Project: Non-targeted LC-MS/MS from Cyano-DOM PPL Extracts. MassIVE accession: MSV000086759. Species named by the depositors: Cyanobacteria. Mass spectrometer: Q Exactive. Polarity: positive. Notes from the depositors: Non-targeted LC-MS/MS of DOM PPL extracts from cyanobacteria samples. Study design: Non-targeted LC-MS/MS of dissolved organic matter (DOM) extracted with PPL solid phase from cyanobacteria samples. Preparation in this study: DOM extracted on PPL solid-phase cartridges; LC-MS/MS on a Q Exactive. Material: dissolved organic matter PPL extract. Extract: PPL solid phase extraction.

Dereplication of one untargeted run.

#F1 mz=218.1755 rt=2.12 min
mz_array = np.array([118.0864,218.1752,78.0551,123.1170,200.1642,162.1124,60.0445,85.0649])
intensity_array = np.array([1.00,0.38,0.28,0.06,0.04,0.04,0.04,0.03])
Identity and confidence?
Composition C11H24NO3+; not identified further. Estimated probability 1.00.
Fragment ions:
- m/z 78.0551 C2H8NO2+ loss of C9H16O
- m/z 118.0864 C5H12NO2+ loss of C6H12O
- m/z 123.1170 C9H15+ loss of C2H9NO3
- m/z 218.1752 C11H24NO3+ (precursor)

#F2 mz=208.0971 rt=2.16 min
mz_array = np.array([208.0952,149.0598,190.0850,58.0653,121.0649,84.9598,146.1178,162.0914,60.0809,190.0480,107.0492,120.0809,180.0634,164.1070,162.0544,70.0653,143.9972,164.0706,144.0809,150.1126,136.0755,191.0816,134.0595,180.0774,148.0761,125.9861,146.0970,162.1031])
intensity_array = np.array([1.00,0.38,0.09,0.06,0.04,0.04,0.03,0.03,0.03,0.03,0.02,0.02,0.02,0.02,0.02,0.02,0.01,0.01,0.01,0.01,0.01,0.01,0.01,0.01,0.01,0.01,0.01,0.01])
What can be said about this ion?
No confident match or formula.

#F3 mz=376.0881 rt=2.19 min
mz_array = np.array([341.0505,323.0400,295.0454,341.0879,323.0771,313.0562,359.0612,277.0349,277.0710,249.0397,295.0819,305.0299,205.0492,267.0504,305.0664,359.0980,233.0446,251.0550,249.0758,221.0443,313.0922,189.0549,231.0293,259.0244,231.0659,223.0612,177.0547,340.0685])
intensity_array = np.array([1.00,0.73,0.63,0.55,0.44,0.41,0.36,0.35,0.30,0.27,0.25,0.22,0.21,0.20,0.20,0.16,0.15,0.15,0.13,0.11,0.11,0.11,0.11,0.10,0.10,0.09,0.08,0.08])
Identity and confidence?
Likely formula C14H14O11 ([M+NH4]+, ion C14H18NO11+). Estimated probability 0.99.
Fragment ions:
- m/z 177.0547 C10H9O3+ loss of C4H9NO8
- m/z 189.0549 C11H9O3+ loss of C3H9NO8
- m/z 205.0492 C11H9O4+ loss of C3H9NO7
- m/z 221.0443 C11H9O5+ loss of C3H9NO6
- m/z 223.0612 C11H11O5+ loss of C3H7NO6
- m/z 231.0293 C12H7O5+ loss of C2H11NO6
- m/z 231.0659 C13H11O4+ loss of CH7NO7
- m/z 233.0446 C12H9O5+ loss of C2H9NO6
- m/z 249.0397 C12H9O6+ loss of C2H9NO5
- m/z 249.0758 C13H13O5+ loss of CH5NO6
- m/z 251.0550 C12H11O6+ loss of C2H7NO5
- m/z 259.0244 C13H7O6+ loss of CH11NO5
- m/z 267.0504 C12H11O7+ loss of C2H7NO4
- m/z 277.0349 C13H9O7+ loss of CH9NO4
- m/z 295.0454 C13H11O8+ loss of CH7NO3
- m/z 305.0299 C14H9O8+ loss of H9NO3
- m/z 313.0562 C13H13O9+ loss of CH5NO2
- m/z 323.0400 C14H11O9+ loss of 2 H2O + NH3
- m/z 340.0685 C14H14NO9+ loss of 2 H2O
- m/z 341.0505 C14H13O10+ loss of H2O + NH3
- m/z 359.0612 C14H15O11+ loss of NH3

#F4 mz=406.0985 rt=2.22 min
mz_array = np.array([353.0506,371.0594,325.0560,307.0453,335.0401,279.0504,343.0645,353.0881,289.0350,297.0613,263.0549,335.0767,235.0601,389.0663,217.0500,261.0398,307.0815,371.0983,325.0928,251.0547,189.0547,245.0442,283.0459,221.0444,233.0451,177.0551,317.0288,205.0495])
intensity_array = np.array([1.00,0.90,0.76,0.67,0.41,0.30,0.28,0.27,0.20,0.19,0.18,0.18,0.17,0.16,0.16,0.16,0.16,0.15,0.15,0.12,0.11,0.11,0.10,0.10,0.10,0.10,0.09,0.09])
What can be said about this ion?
Likely formula C15H16O12 ([M+NH4]+, ion C15H20NO12+). Likely class: Carboxylic acids and derivatives. Estimated probability 0.99.
Fragment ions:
- m/z 177.0551 C10H9O3+
- m/z 189.0547 C11H9O3+
- m/z 205.0495 C11H9O4+
- m/z 217.0500 C12H9O4+ loss of C3H11NO8
- m/z 221.0444 C11H9O5+ loss of C4H11NO7
- m/z 233.0451 C12H9O5+ loss of C3H11NO7
- m/z 235.0601 C12H11O5+ loss of C3H9NO7
- m/z 245.0442 C13H9O5+ loss of C2H11NO7
- m/z 251.0547 C12H11O6+ loss of C3H9NO6
- m/z 261.0398 C13H9O6+ loss of C2H11NO6
- m/z 263.0549 C13H11O6+ loss of C2H9NO6
- m/z 279.0504 C13H11O7+ loss of C2H9NO5
- m/z 283.0459 C12H11O8+ loss of C3H9NO4
- m/z 289.0350 C14H9O7+ loss of CH11NO5
- m/z 297.0613 C13H13O8+ loss of C2H7NO4
- m/z 307.0453 C14H11O8+ loss of CH9NO4
- m/z 317.0288 C15H9O8+ loss of H11NO4
- m/z 325.0560 C14H13O9+ loss of CH7NO3
- m/z 335.0401 C15H11O9+ loss of H9NO3
- m/z 343.0645 C14H15O10+ loss of CH5NO2
- m/z 353.0506 C15H13O10+ loss of 2 H2O + NH3
- m/z 371.0594 C15H15O11+ loss of H2O + NH3

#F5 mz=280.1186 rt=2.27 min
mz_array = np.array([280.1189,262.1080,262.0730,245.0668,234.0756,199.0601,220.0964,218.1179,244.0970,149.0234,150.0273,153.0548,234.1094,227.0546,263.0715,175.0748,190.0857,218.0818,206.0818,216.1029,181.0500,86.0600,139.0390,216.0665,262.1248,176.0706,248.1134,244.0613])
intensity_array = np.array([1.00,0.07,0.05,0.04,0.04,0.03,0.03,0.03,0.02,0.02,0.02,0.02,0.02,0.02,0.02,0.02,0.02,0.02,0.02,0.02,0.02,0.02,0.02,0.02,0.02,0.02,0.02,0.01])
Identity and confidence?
Composition C14H18NO5+; not identified further. Estimated probability 1.00.
Fragment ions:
- m/z 86.0600 C4H8NO+ loss of C10H10O4
- m/z 139.0390 C7H7O3+ loss of C7H11NO2
- m/z 149.0234 C8H5O3+ loss of C6H13NO2
- m/z 153.0548 C8H9O3+ loss of C6H9NO2
- m/z 175.0748 C11H11O2+ loss of C3H7NO3
- m/z 176.0706 C10H10NO2+ loss of C4H8O3
- m/z 181.0500 C9H9O4+ loss of C5H9NO
- m/z 190.0857 C11H12NO2+ loss of C3H6O3
- m/z 199.0601 C9H11O5+ loss of C5H7N
- m/z 206.0818 C11H12NO3+ loss of C3H6O2
- m/z 216.0665 C12H10NO3+ loss of C2H8O2
- m/z 216.1029 C13H14NO2+ loss of CH2O2 + H2O
- m/z 218.0818 C12H12NO3+ loss of C2H6O2
- m/z 218.1179 C13H16NO2+ loss of CH2O3
- m/z 220.0964 C12H14NO3+ loss of C2H4O2
- m/z 234.0756 C12H12NO4+ loss of C2H6O
- m/z 244.0970 C14H14NO3+ loss of 2 H2O
- m/z 262.1080 C14H16NO4+ loss of H2O
- m/z 280.1189 C14H18NO5+ (precursor)

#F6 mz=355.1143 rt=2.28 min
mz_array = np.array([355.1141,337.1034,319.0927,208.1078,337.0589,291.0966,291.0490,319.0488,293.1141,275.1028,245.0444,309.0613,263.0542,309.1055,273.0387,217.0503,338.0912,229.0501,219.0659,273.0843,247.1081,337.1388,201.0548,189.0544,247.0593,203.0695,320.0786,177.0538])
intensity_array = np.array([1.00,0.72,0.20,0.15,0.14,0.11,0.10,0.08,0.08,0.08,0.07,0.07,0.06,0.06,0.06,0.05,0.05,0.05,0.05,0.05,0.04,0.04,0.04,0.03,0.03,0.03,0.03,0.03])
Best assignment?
Likely formula C15H18N2O8 ([M+H]+, ion C15H19N2O8+). Estimated probability 0.72.
Fragment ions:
- m/z 177.0538 C10H9O3+ loss of C5H10N2O5
- m/z 189.0544 C11H9O3+ loss of C4H10N2O5
- m/z 201.0548 C12H9O3+ loss of C3H10N2O5
- m/z 203.0695 C12H11O3+ loss of C3H8N2O5
- m/z 217.0503 C12H9O4+ loss of C3H10N2O4
- m/z 219.0659 C12H11O4+ loss of C3H8N2O4
- m/z 229.0501 C13H9O4+ loss of C2H10N2O4
- m/z 245.0444 C13H9O5+ loss of C2H10N2O3
- m/z 247.0593 C13H11O5+ loss of C2H8N2O3
- m/z 247.1081 C13H15N2O3+ loss of C2H4O5
- m/z 263.0542 C13H11O6+ loss of C2H8N2O2
- m/z 273.0387 C14H9O6+ loss of CH10N2O2
- m/z 275.1028 C14H15N2O4+ loss of CH4O4
- m/z 291.0490 C14H11O7+ loss of CH8N2O
- m/z 291.0966 C14H15N2O5+ loss of CH2O2 + H2O
- m/z 293.1141 C14H17N2O5+ loss of CH2O3
- m/z 309.0613 C14H13O8+ loss of CH6N2
- m/z 319.0927 C15H15N2O6+ loss of 2 H2O
- m/z 320.0786 C15H14NO7+ loss of H2O + NH3
- m/z 337.1034 C15H17N2O7+ loss of H2O
- m/z 355.1141 C15H19N2O8+ (precursor)

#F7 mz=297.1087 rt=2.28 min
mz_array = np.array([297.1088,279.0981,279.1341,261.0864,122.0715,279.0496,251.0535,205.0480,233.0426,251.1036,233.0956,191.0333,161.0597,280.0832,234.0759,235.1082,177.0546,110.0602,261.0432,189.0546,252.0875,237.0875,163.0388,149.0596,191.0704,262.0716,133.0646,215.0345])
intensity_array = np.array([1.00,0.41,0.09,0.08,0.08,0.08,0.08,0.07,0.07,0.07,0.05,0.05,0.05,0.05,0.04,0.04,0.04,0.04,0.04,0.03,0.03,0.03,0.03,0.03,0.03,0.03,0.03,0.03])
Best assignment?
Likely formula C13H16N2O6 ([M+H]+, ion C13H17N2O6+). Estimated probability 0.83.
Fragment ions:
- m/z 110.0602 C6H8NO+ loss of C7H9NO5
- m/z 133.0646 C9H9O+ loss of C4H8N2O5
- m/z 149.0596 C9H9O2+ loss of C4H8N2O4
- m/z 161.0597 C10H9O2+ loss of C3H8N2O4
- m/z 163.0388 C9H7O3+ loss of C4H10N2O3
- m/z 177.0546 C10H9O3+ loss of C3H8N2O3
- m/z 189.0546 C11H9O3+ loss of C2H8N2O3
- m/z 191.0333 C10H7O4+ loss of C3H10N2O2
- m/z 191.0704 C11H11O3+ loss of C2H6N2O3
- m/z 215.0345 C12H7O4+ loss of CH10N2O2
- m/z 234.0759 C12H12NO4+ loss of CH5NO2
- m/z 235.1082 C12H15N2O3+ loss of CH2O3
- m/z 237.0875 C11H13N2O4+ loss of C2H4O2
- m/z 251.0535 C12H11O6+ loss of CH6N2
- m/z 251.1036 C12H15N2O4+ loss of CH2O2
- m/z 252.0875 C12H14NO5+ loss of CH3NO
- m/z 261.0864 C13H13N2O4+ loss of 2 H2O
- m/z 262.0716 C13H12NO5+ loss of H2O + NH3
- m/z 279.0981 C13H15N2O5+ loss of H2O
- m/z 280.0832 C13H14NO6+ loss of NH3
- m/z 297.1088 C13H17N2O6+ (precursor)

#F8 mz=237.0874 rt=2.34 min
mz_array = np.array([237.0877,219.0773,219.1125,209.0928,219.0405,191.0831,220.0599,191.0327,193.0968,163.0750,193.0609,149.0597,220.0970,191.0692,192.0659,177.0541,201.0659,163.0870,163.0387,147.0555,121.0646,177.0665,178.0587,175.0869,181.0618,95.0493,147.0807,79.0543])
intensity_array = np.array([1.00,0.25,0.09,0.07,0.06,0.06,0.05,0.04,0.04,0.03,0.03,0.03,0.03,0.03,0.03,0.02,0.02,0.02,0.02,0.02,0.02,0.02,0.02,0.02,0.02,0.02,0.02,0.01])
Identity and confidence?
Composition C11H13N2O4+; not identified further. Estimated probability 1.00.
Fragment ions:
- m/z 79.0543 C6H7+ loss of C5H6N2O4
- m/z 95.0493 C6H7O+ loss of C5H6N2O3
- m/z 121.0646 C8H9O+ loss of C3H4N2O3
- m/z 147.0555 C8H7N2O+ loss of C3H6O3
- m/z 147.0807 C10H11O+ loss of CH2N2O3
- m/z 149.0597 C9H9O2+ loss of C2H4N2O2
- m/z 163.0387 C9H7O3+ loss of C2H6N2O
- m/z 163.0750 C10H11O2+ loss of CH2N2O2
- m/z 163.0870 C9H11N2O+ loss of C2H2O3
- m/z 175.0869 C10H11N2O+ loss of CH2O3
- m/z 177.0541 C10H9O3+ loss of CH4N2O
- m/z 177.0665 C9H9N2O2+ loss of C2H4O2
- m/z 181.0618 C8H9N2O3+ loss of C3H4O
- m/z 191.0327 C10H7O4+ loss of CH6N2
- m/z 192.0659 C10H10NO3+ loss of CH3NO
- m/z 193.0609 C9H9N2O3+ loss of C2H4O
- m/z 193.0968 C10H13N2O2+ loss of CO2
- m/z 201.0659 C11H9N2O2+ loss of 2 H2O
- m/z 209.0928 C10H13N2O3+ loss of CO
- m/z 219.0773 C11H11N2O3+ loss of H2O
- m/z 220.0599 C11H10NO4+ loss of NH3
- m/z 237.0877 C11H13N2O4+ (precursor)
